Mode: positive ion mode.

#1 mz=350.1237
mz 68.0502 intens 4 [C4H6N+], mz 81.0704 intens 3, mz 89.0394 intens 6 [C7H5+], mz 91.0550 intens 4 [C7H7+], mz 96.0449 intens 9 [C5H6NO+], mz 97.0290 intens 25 [C5H5O2+],
mz 98.9759 intens 4, mz 105.0701 intens 5 [C8H9+], mz 114.0554 intens 21 [C5H8NO2+], mz 117.0339 intens 22 [C8H5O+], mz 119.0856 intens 3, mz 121.0648 intens 3,
mz 138.0551 intens 19 [C7H8NO2+], mz 145.0285 intens 58 [C9H5O2+], mz 147.0442 intens 8 [C9H7O2+], mz 147.1169 intens 6 [C11H15+], mz 149.0598 intens 8 [C9H9O2+], mz 156.0656 intens 7 [C7H10NO3+ (C10H10O4 lost)],
mz 177.0548 intens 100 [C10H9O3+ (C7H11NO4 lost)], mz 186.0545 intens 3, mz 254.9470 intens 3, mz 350.1236 intens 34 [precursor]
Assignment: The ion is C17H20NO7+. Energy setting: 27.5.

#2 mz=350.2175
mz 55.0550 intens 3, mz 67.0550 intens 2, mz 69.0707 intens 17 [C5H9+], mz 71.0500 intens 13 [C4H7O+], mz 79.0548 intens 4 [C6H7+], mz 81.0706 intens 17 [C6H9+],
mz 83.0863 intens 5 [C6H11+], mz 85.0291 intens 11 [C4H5O2+], mz 91.0546 intens 3, mz 93.0705 intens 22 [C7H9+], mz 95.0861 intens 6 [C7H11+], mz 97.0288 intens 4,
mz 97.0655 intens 5 [C6H9O+], mz 107.0860 intens 21 [C8H11+], mz 109.1017 intens 9 [C8H13+], mz 119.0860 intens 3, mz 125.1329 intens 8 [C9H17+], mz 135.1170 intens 38 [C10H15+],
mz 145.0497 intens 4, mz 153.1275 intens 100 [C10H17O+ (C6H15NO6 lost)], mz 171.1382 intens 9 [C10H19O2+ (C6H13NO5 lost)], mz 315.1811 intens 3
Assignment: C16H32NO7+; most likely C16H28O7 as [M+NH4]+. No structure assigned. Class: Prenol lipids. Energy setting: 27.5.

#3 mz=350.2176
mz 53.0395 intens 5 [C4H5+], mz 55.0550 intens 5 [C4H7+], mz 67.0551 intens 7 [C5H7+], mz 69.0342 intens 5 [C4H5O+], mz 69.0708 intens 6 [C5H9+], mz 79.0549 intens 13 [C6H7+],
mz 81.0341 intens 4, mz 81.0706 intens 5 [C6H9+], mz 83.0499 intens 10 [C5H7O+], mz 85.0291 intens 13 [C4H5O2+], mz 91.0548 intens 19 [C7H7+], mz 93.0705 intens 79 [C7H9+],
mz 95.0861 intens 22 [C7H11+], mz 105.0705 intens 7 [C8H9+], mz 107.0860 intens 100 [C8H11+], mz 109.1015 intens 7 [C8H13+], mz 121.0651 intens 5 [C8H9O+], mz 135.1171 intens 85 [C10H15+],
mz 153.1275 intens 35 [C10H17O+ (C6H15NO6 lost)], mz 233.9940 intens 8, mz 266.0728 intens 5, mz 276.0051 intens 5
Assignment: C16H32NO7+; most likely C16H28O7 as [M+NH4]+. No structure assigned. Class: Prenol lipids. Energy setting: 27.5.
Possible structures for C16H28O7 [M+NH4]+ (probability): CC(C)C1(OC2OC(CO)C(O)C(O)C2O)CC=C(CO)CC1, p=5%; CC(C)=CCC(O)C(C)=CCOC1OC(CO)C(O)C(O)C1O, p=5%; not listed, p=90%

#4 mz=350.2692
mz 55.0551 intens 26 [C4H7+], mz 57.0708 intens 9 [C4H9+], mz 67.0551 intens 18 [C5H7+], mz 69.0707 intens 33 [C5H9+], mz 71.0864 intens 40 [C5H11+], mz 79.0549 intens 14 [C6H7+],
mz 81.0706 intens 22 [C6H9+], mz 83.0863 intens 16 [C6H11+], mz 84.0814 intens 8 [C5H10N+], mz 88.1127 intens 100 [C5H14N+], mz 89.0602 intens 6, mz 91.0549 intens 9 [C7H7+],
mz 93.0705 intens 9 [C7H9+], mz 94.0657 intens 8 [C6H8N+], mz 95.0861 intens 20 [C7H11+], mz 97.1017 intens 8 [C7H13+], mz 107.0862 intens 8 [C8H11+], mz 109.1016 intens 10 [C8H13+],
mz 151.0967 intens 9, mz 212.1649 intens 8 [C12H22NO2+ (C9H14O lost)], mz 252.1960 intens 7 [C15H26NO2+ (C6H10O lost)], mz 350.2725 intens 34 [precursor]
Assignment: The ion is C21H36NO3+. Energy setting: 27.5.

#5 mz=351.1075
mz 85.0291 intens 13 [C4H5O2+], mz 121.0651 intens 10 [C8H9O+], mz 129.0702 intens 14 [C10H9+], mz 133.0652 intens 10 [C9H9O+], mz 145.0646 intens 8 [C10H9O+], mz 149.0600 intens 9 [C9H9O2+],
mz 155.0855 intens 10 [C12H11+ (C5H8O8 lost)], mz 157.0650 intens 23 [C11H9O+ (C6H10O7 lost)], mz 158.0728 intens 23 [C11H10O+•], mz 159.0806 intens 25 [C11H11O+ (C6H8O7 lost)], mz 175.0756 intens 20 [C11H11O2+ (C6H8O6 lost)], mz 183.0805 intens 17 [C13H11O+ (C4H8O7 lost)],
mz 185.0601 intens 15 [C12H9O2+ (C5H10O6 lost)], mz 187.0753 intens 13 [C12H11O2+ (C5H8O6 lost)], mz 201.0910 intens 29 [C13H13O2+ (C4H6O6 lost)], mz 203.0704 intens 18 [C12H11O3+ (C5H8O5 lost)], mz 211.0755 intens 22 [C14H11O2+ (C3H8O6 lost)], mz 217.0863 intens 12 [C13H13O3+ (C4H6O5 lost)],
mz 229.0861 intens 100 [C14H13O3+ (C3H6O5 lost)], mz 247.0968 intens 87 [C14H15O4+ (C3H4O4 lost)], mz 265.1069 intens 12 [C14H17O5+ (C3H2O3 lost)], mz 333.0945 intens 8
Assignment: The ion is C17H19O8+. Energy setting: 27.5.

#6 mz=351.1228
mz 202.0778 intens 6, mz 219.0804 intens 7 [C16H11O+ (C5H8O4 lost)], mz 230.0725 intens 6, mz 231.0804 intens 13 [C17H11O+ (C4H8O4 lost)], mz 246.0680 intens 5, mz 247.0755 intens 10 [C17H11O2+ (C4H8O3 lost)],
mz 248.0832 intens 9, mz 259.0755 intens 9 [C18H11O2+ (C3H8O3 lost)], mz 260.0825 intens 5, mz 273.0909 intens 19 [C19H13O2+ (C2H6O3 lost)], mz 275.0703 intens 7 [C18H11O3+ (C3H8O2 lost)], mz 276.0781 intens 19 [C18H12O3+•],
mz 277.0859 intens 7 [C18H13O3+ (C3H6O2 lost)], mz 289.0860 intens 9 [C19H13O3+ (C2H6O2 lost)], mz 290.0933 intens 14, mz 291.1017 intens 13 [C19H15O3+ (C2H4O2 lost)], mz 301.0865 intens 10 [C20H13O3+ (CH6O2 lost)], mz 304.0728 intens 13 [C19H12O4+•],
mz 305.0807 intens 9 [C19H13O4+ (C2H6O lost)], mz 319.0965 intens 100 [C20H15O4+ (CH4O lost)], mz 320.1037 intens 16, mz 351.1230 intens 53 [precursor]
Assignment: The ion is C21H19O5+. Energy setting: 27.5.

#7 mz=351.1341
mz 91.0546 intens 2, mz 115.0545 intens 3, mz 117.0701 intens 3, mz 118.0654 intens 41 [C8H8N+], mz 142.0653 intens 4 [C10H8N+], mz 143.0731 intens 4,
mz 144.0809 intens 20 [C10H10N+], mz 146.0601 intens 84 [C9H8NO+], mz 164.0707 intens 20 [C9H10NO2+ (C11H9NO2 lost)], mz 170.0601 intens 7 [C11H8NO+ (C9H11NO3 lost)], mz 188.0707 intens 100 [C11H10NO2+ (C9H9NO2 lost)], mz 305.1289 intens 3,
mz 351.1340 intens 16 [precursor]
Assignment: C20H19N2O4+; most likely C20H18N2O4 as [M+H]+. No structure assigned. Energy setting: 27.5.

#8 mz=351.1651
mz 55.0552 intens 3, mz 57.0708 intens 3, mz 67.0550 intens 4, mz 83.0499 intens 5 [C5H7O+], mz 85.0654 intens 100 [C5H9O+], mz 93.0702 intens 3,
mz 95.0862 intens 3, mz 97.0653 intens 7 [C6H9O+], mz 103.0760 intens 4, mz 109.1016 intens 3, mz 121.1015 intens 5 [C9H13+], mz 123.0806 intens 2,
mz 139.1118 intens 13 [C9H15O+], mz 149.0963 intens 5 [C10H13O+], mz 167.1068 intens 22 [C10H15O2+ (C5H12O7 lost)]
Assignment: Best ion formula, uncertain: C15H27O9+. Energy setting: 27.5.

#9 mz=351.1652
mz 55.0551 intens 4, mz 57.0708 intens 3, mz 67.0550 intens 3, mz 79.0548 intens 2, mz 83.0499 intens 6 [C5H7O+], mz 85.0655 intens 100 [C5H9O+],
mz 91.0550 intens 2, mz 93.0704 intens 7 [C7H9+], mz 95.0861 intens 4, mz 97.0290 intens 3, mz 97.0654 intens 9 [C6H9O+], mz 103.0759 intens 4,
mz 109.1017 intens 4 [C8H13+], mz 121.1015 intens 7 [C9H13+], mz 139.1119 intens 11 [C9H15O+], mz 149.0965 intens 5 [C10H13O+], mz 167.1069 intens 25 [C10H15O2+ (C5H12O7 lost)]
Assignment: Best ion formula, uncertain: C15H27O9+. Energy setting: 27.5.

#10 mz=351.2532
mz 55.0552 intens 21 [C4H7+], mz 57.0344 intens 14 [C3H5O+], mz 67.0551 intens 51 [C5H7+], mz 69.0707 intens 15 [C5H9+], mz 71.0863 intens 53 [C5H11+], mz 79.0550 intens 42 [C6H7+],
mz 81.0706 intens 53 [C6H9+], mz 91.0548 intens 29 [C7H7+], mz 93.0705 intens 55 [C7H9+], mz 95.0861 intens 36 [C7H11+], mz 99.0810 intens 34 [C6H11O+], mz 105.0703 intens 22 [C8H9+],
mz 107.0860 intens 31 [C8H11+], mz 109.1016 intens 14 [C8H13+], mz 119.0859 intens 17 [C9H11+], mz 121.1015 intens 26 [C9H13+], mz 135.1170 intens 33 [C10H15+], mz 151.1118 intens 19 [C10H15O+],
mz 161.1326 intens 13 [C12H17+ (C9H18O4 lost)], mz 179.1432 intens 100 [C12H19O+ (C9H16O3 lost)], mz 277.2164 intens 41 [C18H29O2+ (C3H6O2 lost)], mz 351.2532 intens 55 [precursor]
Assignment: The ion is C21H35O4+. Energy setting: 27.5.

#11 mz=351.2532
mz 55.0551 intens 20 [C4H7+], mz 57.0344 intens 18 [C3H5O+], mz 67.0551 intens 56 [C5H7+], mz 69.0707 intens 16 [C5H9+], mz 71.0864 intens 53 [C5H11+], mz 79.0550 intens 49 [C6H7+],
mz 81.0706 intens 53 [C6H9+], mz 91.0548 intens 31 [C7H7+], mz 93.0704 intens 56 [C7H9+], mz 95.0862 intens 34 [C7H11+], mz 99.0810 intens 39 [C6H11O+], mz 105.0704 intens 19 [C8H9+],
mz 107.0859 intens 28 [C8H11+], mz 109.1017 intens 20 [C8H13+], mz 119.0859 intens 18 [C9H11+], mz 121.1016 intens 31 [C9H13+], mz 135.1170 intens 36 [C10H15+], mz 151.1119 intens 19 [C10H15O+],
mz 161.1331 intens 13 [C12H17+ (C9H18O4 lost)], mz 179.1432 intens 100 [C12H19O+ (C9H16O3 lost)], mz 277.2164 intens 45 [C18H29O2+ (C3H6O2 lost)], mz 351.2529 intens 54 [precursor]
Assignment: The ion is C21H35O4+. Energy setting: 27.5.

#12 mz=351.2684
mz 55.0551 intens 31 [C4H7+], mz 67.0552 intens 31 [C5H7+], mz 69.0708 intens 62 [C5H9+], mz 79.0550 intens 36 [C6H7+], mz 81.0706 intens 64 [C6H9+], mz 91.0549 intens 43 [C7H7+],
mz 93.0704 intens 78 [C7H9+], mz 95.0862 intens 67 [C7H11+], mz 105.0704 intens 90 [C8H9+], mz 107.0861 intens 62 [C8H11+], mz 109.1017 intens 65 [C8H13+], mz 119.0859 intens 100 [C9H11+],
mz 121.1015 intens 61 [C9H13+], mz 131.0857 intens 38 [C10H11+], mz 133.1014 intens 40 [C10H13+], mz 143.0859 intens 30 [C11H11+], mz 145.1013 intens 56 [C11H13+], mz 147.1172 intens 28 [C11H15+],
mz 157.1012 intens 43 [C12H13+ (C13H22O lost)], mz 161.0963 intens 54 [C11H13O+ (C14H22 lost)], mz 171.1172 intens 29 [C13H15+ (C12H20O lost)], mz 351.2686 intens 29 [precursor]
Assignment: The ion is C25H35O+. Class: Prenol lipids. Energy setting: 27.5.

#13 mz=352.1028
mz 106.0659 intens 3, mz 134.0601 intens 5 [C8H8NO+], mz 137.0600 intens 2, mz 160.0394 intens 4 [C9H6NO2+ (C7H12O6 lost)], mz 162.0551 intens 11 [C9H8NO2+ (C7H10O6 lost)], mz 176.0708 intens 6 [C10H10NO2+ (C6H8O6 lost)],
mz 178.0498 intens 5 [C9H8NO3+ (C7H10O5 lost)], mz 190.0498 intens 3, mz 192.0656 intens 3, mz 194.0815 intens 17 [C10H12NO3+ (C6H6O5 lost)], mz 204.0658 intens 7 [C11H10NO3+ (C5H8O5 lost)], mz 206.0815 intens 3,
mz 232.0608 intens 8 [C12H10NO4+ (C4H8O4 lost)], mz 234.0763 intens 9 [C12H12NO4+ (C4H6O4 lost)], mz 248.0924 intens 4 [C13H14NO4+ (C3H4O4 lost)], mz 250.0713 intens 17 [C12H12NO5+ (C4H6O3 lost)], mz 264.0868 intens 34 [C13H14NO5+ (C3H4O3 lost)], mz 266.1025 intens 91 [C13H16NO5+ (C3H2O3 lost)],
mz 292.0818 intens 14 [C14H14NO6+ (C2H4O2 lost)], mz 308.1132 intens 13 [C15H18NO6+ (CO2 lost)], mz 310.0922 intens 18 [C14H16NO7+ (C2H2O lost)], mz 352.1028 intens 100 [precursor]
Assignment: The ion is C16H18NO8+. Energy setting: 27.5.

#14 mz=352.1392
mz 69.0342 intens 5 [C4H5O+], mz 85.0292 intens 8 [C4H5O2+], mz 97.0288 intens 3, mz 97.0653 intens 3, mz 118.0655 intens 5 [C8H8N+], mz 128.0622 intens 2,
mz 129.0702 intens 8 [C10H9+], mz 130.0654 intens 100 [C9H8N+], mz 132.0809 intens 4, mz 144.0809 intens 26 [C10H10N+], mz 156.0808 intens 18 [C11H10N+ (C6H12O7 lost)], mz 168.0806 intens 3,
mz 172.0756 intens 17 [C11H10NO+ (C6H12O6 lost)], mz 174.0915 intens 18 [C11H12NO+ (C6H10O6 lost)], mz 188.0375 intens 3, mz 190.0864 intens 22 [C11H12NO2+ (C6H10O5 lost)], mz 202.0947 intens 3, mz 214.0869 intens 2,
mz 230.0893 intens 8, mz 232.0969 intens 4 [C13H14NO3+ (C4H8O4 lost)], mz 248.1000 intens 9, mz 316.1172 intens 3
Assignment: C17H22NO7+; most likely C17H21NO7 as [M+H]+. No structure assigned. Energy setting: 27.5.
Possible structures for C17H21NO7 [M+H]+ (probability): methyl 1-(1-b-Glucopyranosyl)-1H-indole-3-acetate, COC(=O)Cc1cn(C2OC(CO)C(O)C(O)C2O)c2ccccc12, p=28%; O=C(O)CCc1cn(C2OC(CO)C(O)C(O)C2O)c2ccccc12 (in silico), p=6%; CC(=O)OCc1cn(C2OC(CO)C(O)C(O)C2O)c2ccccc12, p=4%; not listed, p=62%

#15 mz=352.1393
mz 84.0816 intens 3, mz 85.0291 intens 2, mz 86.0970 intens 2, mz 91.0549 intens 13 [C7H7+], mz 109.1017 intens 10 [C8H13+], mz 119.0496 intens 25 [C8H7O+],
mz 121.0651 intens 3, mz 127.1122 intens 4 [C8H15O+], mz 130.0654 intens 9 [C9H8N+], mz 142.0866 intens 4 [C7H12NO2+], mz 144.0809 intens 4 [C10H10N+], mz 146.0815 intens 6 [C6H12NO3+],
mz 147.0442 intens 100 [C9H7O2+], mz 155.1070 intens 2, mz 172.0756 intens 2, mz 173.1177 intens 3, mz 188.0919 intens 8 [C8H14NO4+ (C9H8O3 lost)], mz 190.0865 intens 4 [C11H12NO2+ (C6H10O5 lost)]
Assignment: The ion is C17H22NO7+. Energy setting: 27.5.

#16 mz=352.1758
mz 69.0707 intens 5 [C5H9+], mz 73.0292 intens 4, mz 73.0657 intens 3, mz 164.0707 intens 47 [C9H10NO2+ (C9H16O4 lost)], mz 278.1388 intens 100 [C15H20NO4+ (C3H6O2 lost)], mz 310.1648 intens 3
Assignment: Best ion formula, uncertain: C18H26NO6+. Energy setting: 27.5.

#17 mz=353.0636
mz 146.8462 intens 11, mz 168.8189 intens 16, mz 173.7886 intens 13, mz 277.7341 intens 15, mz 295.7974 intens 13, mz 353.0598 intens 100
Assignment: Not annotated. Energy setting: 27.5.

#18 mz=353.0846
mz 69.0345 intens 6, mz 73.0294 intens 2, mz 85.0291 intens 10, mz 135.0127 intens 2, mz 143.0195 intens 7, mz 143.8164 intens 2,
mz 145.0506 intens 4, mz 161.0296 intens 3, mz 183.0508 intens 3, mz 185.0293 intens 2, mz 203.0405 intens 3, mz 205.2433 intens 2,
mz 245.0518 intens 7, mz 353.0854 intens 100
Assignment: Unknown. Energy setting: 27.5.

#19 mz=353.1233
mz 79.0548 intens 3, mz 91.0548 intens 2, mz 105.0339 intens 2, mz 109.0652 intens 3, mz 133.0286 intens 2, mz 137.0600 intens 4 [C8H9O2+],
mz 151.0388 intens 3, mz 165.0549 intens 100 [C9H9O3+ (C8H12O5 lost)]
Assignment: C17H21O8+; most likely C17H20O8 as [M+H]+. No structure assigned. Energy setting: 27.5.

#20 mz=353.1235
mz 79.0550 intens 5 [C6H7+], mz 81.0342 intens 3, mz 81.0706 intens 3, mz 91.0549 intens 3, mz 93.0705 intens 2, mz 95.0498 intens 2,
mz 109.0288 intens 2, mz 109.0655 intens 2, mz 121.0652 intens 2, mz 133.0287 intens 2, mz 137.0600 intens 4 [C8H9O2+], mz 151.0396 intens 3,
mz 165.0549 intens 100 [C9H9O3+ (C8H12O5 lost)]
Assignment: C17H21O8+; most likely C17H20O8 as [M+H]+. No structure assigned. Energy setting: 27.5.

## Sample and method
Source given for the study: Osmanthus fragrans
Acquired on: Q Exactive
Title: Reference metabolome of Osmanthus fragrans, several tissues, redundant spectra removed
